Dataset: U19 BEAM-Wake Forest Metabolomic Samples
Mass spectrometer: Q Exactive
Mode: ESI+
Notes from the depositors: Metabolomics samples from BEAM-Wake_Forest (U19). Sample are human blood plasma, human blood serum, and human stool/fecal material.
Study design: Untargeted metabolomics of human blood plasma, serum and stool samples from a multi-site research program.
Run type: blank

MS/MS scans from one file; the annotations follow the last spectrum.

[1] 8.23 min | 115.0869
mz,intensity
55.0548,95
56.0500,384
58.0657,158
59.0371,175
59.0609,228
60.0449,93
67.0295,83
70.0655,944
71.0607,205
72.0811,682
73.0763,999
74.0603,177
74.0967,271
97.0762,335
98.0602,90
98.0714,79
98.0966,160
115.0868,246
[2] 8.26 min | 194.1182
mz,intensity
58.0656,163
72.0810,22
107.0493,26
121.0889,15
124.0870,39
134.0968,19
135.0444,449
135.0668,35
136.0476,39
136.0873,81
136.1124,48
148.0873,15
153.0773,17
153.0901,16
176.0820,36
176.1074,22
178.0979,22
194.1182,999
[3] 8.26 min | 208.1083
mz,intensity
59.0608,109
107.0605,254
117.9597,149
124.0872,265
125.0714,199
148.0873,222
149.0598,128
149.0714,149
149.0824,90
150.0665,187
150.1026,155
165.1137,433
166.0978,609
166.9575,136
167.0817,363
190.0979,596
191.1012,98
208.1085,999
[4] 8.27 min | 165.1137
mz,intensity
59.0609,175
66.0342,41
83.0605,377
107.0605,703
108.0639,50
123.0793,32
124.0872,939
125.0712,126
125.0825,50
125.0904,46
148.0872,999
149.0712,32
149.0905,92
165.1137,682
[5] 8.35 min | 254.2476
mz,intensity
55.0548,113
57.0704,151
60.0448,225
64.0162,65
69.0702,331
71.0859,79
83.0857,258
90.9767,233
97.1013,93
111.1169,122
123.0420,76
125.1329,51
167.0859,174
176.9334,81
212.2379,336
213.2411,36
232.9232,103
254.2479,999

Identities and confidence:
1 (115.0869): C5H11N2O+; most likely C5H10N2O as [M+H]+. No structure assigned.
Peak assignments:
- m/z 55.0548 C4H7+ (loss of CH4N2O)
- m/z 56.0500 C3H6N+ (loss of C2H5NO)
- m/z 58.0657 C3H8N+ (loss of C2H3NO)
- m/z 59.0609 C2H7N2+ (loss of C3H4O)
- m/z 60.0449 C2H6NO+ (loss of C3H5N)
- m/z 67.0295 C3H3N2+ (loss of C2H8O)
- m/z 70.0655 C4H8N+ (loss of CH3NO)
- m/z 71.0607 C3H7N2+ (loss of C2H4O)
- m/z 72.0811 C4H10N+ (loss of HNCO)
- m/z 73.0763 C3H9N2+ (loss of C2H2O)
- m/z 74.0603 C3H8NO+ (loss of C2H3N)
- m/z 97.0762 C5H9N2+ (loss of H2O)
- m/z 98.0602 C5H8NO+ (loss of NH3)
- m/z 115.0868 precursor
2 (194.1182): Composition C11H16NO2+; not identified further.
Peak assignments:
- m/z 58.0656 C3H8N+
- m/z 72.0810 C4H10N+
- m/z 107.0493 C7H7O+ (loss of C4H9NO)
- m/z 134.0968 C9H12N+ (loss of C2H4O2)
- m/z 135.0444 C8H7O2+ (loss of C3H9N)
- m/z 136.1124 C9H14N+ (loss of C2H2O2)
- m/z 176.1074 C11H14NO+ (loss of H2O)
- m/z 194.1182 precursor
3 (208.1083): Composition C10H14N3O2+; not identified further.
Peak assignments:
- m/z 59.0608 C2H7N2+
- m/z 107.0605 C6H7N2+
- m/z 124.0872 C6H10N3+ (loss of C4H4O2)
- m/z 125.0714 C6H9N2O+ (loss of C4H5NO)
- m/z 148.0873 C8H10N3+ (loss of C2H4O2)
- m/z 149.0598 C9H9O2+ (loss of CH5N3)
- m/z 149.0714 C8H9N2O+ (loss of C2H5NO)
- m/z 150.0665 C7H8N3O+ (loss of C3H6O)
- m/z 150.1026 C8H12N3+ (loss of C2H2O2)
- m/z 166.0978 C8H12N3O+ (loss of C2H2O)
- m/z 167.0817 C8H11N2O2+ (loss of C2H3N)
- m/z 190.0979 C10H12N3O+ (loss of H2O)
- m/z 208.1085 precursor
4 (165.1137): Composition C8H13N4+; not identified further.
Peak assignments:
- m/z 59.0609 C2H7N2+
- m/z 66.0342 C4H4N+ (loss of C4H9N3)
- m/z 83.0605 C4H7N2+ (loss of C4H6N2)
- m/z 107.0605 C6H7N2+ (loss of C2H6N2)
- m/z 124.0872 C6H10N3+ (loss of C2H3N)
- m/z 125.0825 C5H9N4+ (loss of C3H4)
- m/z 148.0872 C8H10N3+ (loss of NH3)
- m/z 165.1137 precursor
5 (254.2476): Composition C16H32NO+; not identified further.
Possible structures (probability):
- N-(3-hydroxytetradecan-2-yl)acetamide, CCCCCCCCCCCC(O)C(C)NC(C)=O as [M+H-H2O]+ 0.20
- N-[(Z)-tetradec-9-enyl]acetamide, CCCCC=CCCCCCCCCNC(C)=O as [M+H]+ 0.06
- none of these 0.74
Peak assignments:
- m/z 55.0548 C4H7+
- m/z 57.0704 C4H9+
- m/z 60.0448 C2H6NO+
- m/z 69.0702 C5H9+
- m/z 71.0859 C5H11+
- m/z 83.0857 C6H11+
- m/z 97.1013 C7H13+
- m/z 111.1169 C8H15+
- m/z 125.1329 C9H17+
- m/z 212.2379 C14H30N+ (loss of C2H2O)
- m/z 254.2479 precursor
